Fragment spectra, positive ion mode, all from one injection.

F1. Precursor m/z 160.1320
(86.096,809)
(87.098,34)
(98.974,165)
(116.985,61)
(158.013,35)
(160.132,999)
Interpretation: Ion formula C8H18NO2+; adduct and structure open. Observed at 219 s.
Fragment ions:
  86.096 = C5H12N+ loss of C3H6O2
  160.132 = C8H18NO2+ (precursor)

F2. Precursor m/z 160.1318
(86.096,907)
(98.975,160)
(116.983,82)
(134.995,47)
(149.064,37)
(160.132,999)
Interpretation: Ion formula C8H18NO2+; adduct and structure open. Observed at 221 s.
Fragment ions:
  86.096 = C5H12N+ loss of C3H6O2
  160.132 = C8H18NO2+ (precursor)

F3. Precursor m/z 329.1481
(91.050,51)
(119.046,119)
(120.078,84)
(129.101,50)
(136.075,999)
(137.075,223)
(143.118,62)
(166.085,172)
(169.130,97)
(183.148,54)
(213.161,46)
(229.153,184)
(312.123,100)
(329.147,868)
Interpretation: [M+H]+ of C18H20N2O4. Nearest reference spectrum Tyr-Phe, NC(Cc1ccc(O)cc1)C(=O)NC(Cc1ccccc1)C(=O)O; the fit is partial, so an isomer is as likely. Class: Organic acids and derivatives / Carboxylic acids and derivatives. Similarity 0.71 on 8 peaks. Observed at 230 s.
Fragment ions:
  91.050 = C2H7N2O2+
  136.075 = C8H10NO+ loss of C10H11NO3
  166.085 = C9H12NO2+ loss of C9H9NO2
  312.123 = C18H18NO4+ loss of NH3
  329.147 = C18H21N2O4+ (precursor)

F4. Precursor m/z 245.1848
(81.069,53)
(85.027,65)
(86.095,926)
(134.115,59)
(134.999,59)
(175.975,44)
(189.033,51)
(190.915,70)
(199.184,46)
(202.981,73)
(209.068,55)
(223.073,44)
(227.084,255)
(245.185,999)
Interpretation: Ion C12H25N2O3+, likely [M+H]+ of C12H24N2O3; structure open. Class: Carboxylic acids and derivatives. Observed at 231 s.
Candidates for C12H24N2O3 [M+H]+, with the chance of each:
  0.10 Leucylleucine, CC(C)CC(N)C(=O)NC(CC(C)C)C(=O)O
  0.07 H-Leu-Ile-OH, CCC(C)C(NC(=O)C(N)CC(C)C)C(=O)O
  0.83 none of these
Fragment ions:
  81.069 = C6H9+ loss of C6H16N2O3
  85.027 = C4H5O2+ loss of C8H20N2O
  86.095 = C5H12N+ loss of C7H13NO3
  245.185 = C12H25N2O3+ (precursor)

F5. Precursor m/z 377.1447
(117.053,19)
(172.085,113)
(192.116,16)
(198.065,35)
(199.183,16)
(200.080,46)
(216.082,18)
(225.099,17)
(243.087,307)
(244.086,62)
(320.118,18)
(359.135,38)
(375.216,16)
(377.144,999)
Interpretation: [M+H]+ of C17H20N4O6: Riboflavin, Cc1cc2nc3c(=O)[nH]c(=O)nc-3n(CC(O)C(O)C(O)CO)c2cc1C, or an isomer much like it. Class: Pteridines and derivatives. Observed at 235 s.
Candidates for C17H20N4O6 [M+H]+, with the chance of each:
  0.45 Riboflavin, Cc1cc2nc3c(=O)[nH]c(=O)nc-3n(CC(O)C(O)C(O)CO)c2cc1C
  0.55 none of these
Fragment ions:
  117.053 = C5H9O3+
  172.085 = C10H10N3+
  198.065 = C11H8N3O+ loss of C6H13NO5
  200.080 = C11H10N3O+ loss of C6H11NO5
  225.099 = C14H13N2O+ loss of C3H8N2O5
  243.087 = C12H11N4O2+ loss of C5H10O4
  244.086 = C16H10N3+ loss of CH11NO6
  377.144 = C17H21N4O6+ (precursor)

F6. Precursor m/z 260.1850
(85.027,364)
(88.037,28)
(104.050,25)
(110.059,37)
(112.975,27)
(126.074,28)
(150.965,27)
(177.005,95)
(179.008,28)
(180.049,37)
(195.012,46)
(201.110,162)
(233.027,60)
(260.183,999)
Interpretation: Ion formula C13H26NO4+; adduct and structure open. Class: Fatty Acyls. Observed at 239 s.
Fragment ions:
  85.027 = C4H5O2+ loss of C9H21NO2
  88.037 = C3H6NO2+ loss of C10H20O2
  104.050 = C7H6N+ loss of C6H20O4
  110.059 = C6H8NO+ loss of C7H18O3
  201.110 = C10H17O4+ loss of C3H9N
  260.183 = C13H26NO4+ (precursor)

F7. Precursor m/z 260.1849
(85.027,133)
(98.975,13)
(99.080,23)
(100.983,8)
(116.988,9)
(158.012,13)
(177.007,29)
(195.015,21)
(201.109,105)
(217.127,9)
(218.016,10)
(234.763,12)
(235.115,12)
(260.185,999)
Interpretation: Ion formula C13H26NO4+; adduct and structure open. Class: Fatty Acyls. Observed at 240 s.
Fragment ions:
  85.027 = C4H5O2+ loss of C9H21NO2
  99.080 = C6H11O+ loss of C7H15NO3
  201.109 = C10H17O4+ loss of C3H9N
  260.185 = C13H26NO4+ (precursor)

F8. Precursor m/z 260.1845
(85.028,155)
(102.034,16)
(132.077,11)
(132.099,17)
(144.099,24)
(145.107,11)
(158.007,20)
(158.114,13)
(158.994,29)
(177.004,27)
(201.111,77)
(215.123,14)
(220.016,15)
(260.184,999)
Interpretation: Ion formula C13H26NO4+; adduct and structure open. Class: Fatty Acyls. Observed at 249 s.
Fragment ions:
  85.028 = C4H5O2+ loss of C9H21NO2
  102.034 = C7H4N+ loss of C6H22O4
  201.111 = C10H17O4+ loss of C3H9N
  260.184 = C13H26NO4+ (precursor)

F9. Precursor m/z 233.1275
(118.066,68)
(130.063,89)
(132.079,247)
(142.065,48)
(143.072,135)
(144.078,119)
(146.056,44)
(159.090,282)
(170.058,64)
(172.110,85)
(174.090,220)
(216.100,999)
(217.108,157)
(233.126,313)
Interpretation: Neutral formula C13H16N2O2 ([M+H]+); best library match Tryptophan ethyl ester, SMILES CCOC(=O)C(N)Cc1c[nH]c2ccccc12. Class: Carboxylic acids and derivatives. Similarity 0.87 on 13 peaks. Observed at 260 s.
Fragment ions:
  130.063 = C9H8N+ indolylmethyl (quinolinium)
  132.079 = C9H10N+ from *Cc1c[nH]c2ccccc12
  142.065 = C10H8N+ loss of C3H9NO2
  159.090 = C10H11N2+ tryptophan immonium
  170.058 = C11H8NO+ loss of C2H9NO
  172.110 = C12H14N+ loss of CH3NO2
  174.090 = C11H12NO+ loss of C2H5NO
  216.100 = C13H14NO2+ loss of NH3
  233.126 = C13H17N2O2+ (precursor)

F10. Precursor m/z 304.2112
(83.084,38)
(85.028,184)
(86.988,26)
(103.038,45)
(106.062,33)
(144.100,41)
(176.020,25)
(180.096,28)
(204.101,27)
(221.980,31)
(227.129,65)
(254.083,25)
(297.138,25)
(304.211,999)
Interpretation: [M+H]+ of CAR 8:0;O, C15H29NO5 (rule-based lipid annotation). Observed at 262 s.
Fragment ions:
  83.084 = C6H11+
  85.028 = C4H5O2+
  103.038 = C4H7O3+
  144.100 = C7H14NO2+ loss of C8H16O3
  304.211 = C15H30NO5+ (precursor)

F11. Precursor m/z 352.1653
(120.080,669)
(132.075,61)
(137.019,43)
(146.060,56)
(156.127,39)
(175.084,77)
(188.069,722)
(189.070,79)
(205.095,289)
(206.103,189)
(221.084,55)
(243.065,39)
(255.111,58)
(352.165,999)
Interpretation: C20H21N3O3, [M+H]+: H-phe-trp-oh or an isomer (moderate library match). NC(Cc1ccccc1)C(=O)NC(Cc1c[nH]c2ccccc12)C(=O)O. (Carboxylic acids and derivatives). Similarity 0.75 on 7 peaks. Observed at 265 s.
Fragment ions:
  120.080 = C8H10N+
  146.060 = C9H8NO+
  175.084 = C10H11N2O+ loss of C10H11NO2
  188.069 = C11H10NO2+ loss of C9H12N2O
  205.095 = C11H13N2O2+ loss of C9H9NO
  352.165 = C20H22N3O3+ (precursor)

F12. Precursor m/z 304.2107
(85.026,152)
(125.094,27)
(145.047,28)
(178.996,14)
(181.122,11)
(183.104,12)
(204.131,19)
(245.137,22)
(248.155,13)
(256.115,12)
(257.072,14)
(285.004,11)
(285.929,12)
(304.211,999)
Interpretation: [M+H]+ of CAR 8:0;O, C15H29NO5 (rule-based lipid annotation). Observed at 266 s.
Fragment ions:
  125.094 = C8H13O+ loss of C7H17NO4
  245.137 = C12H21O5+ loss of C3H9N
  304.211 = C15H30NO5+ (precursor)

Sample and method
Organism or sample type: Mus musculus
Acquired on: Bruker impact HD (Q-TOF)
Sample metadata: time: embryonic day 15.5
Study: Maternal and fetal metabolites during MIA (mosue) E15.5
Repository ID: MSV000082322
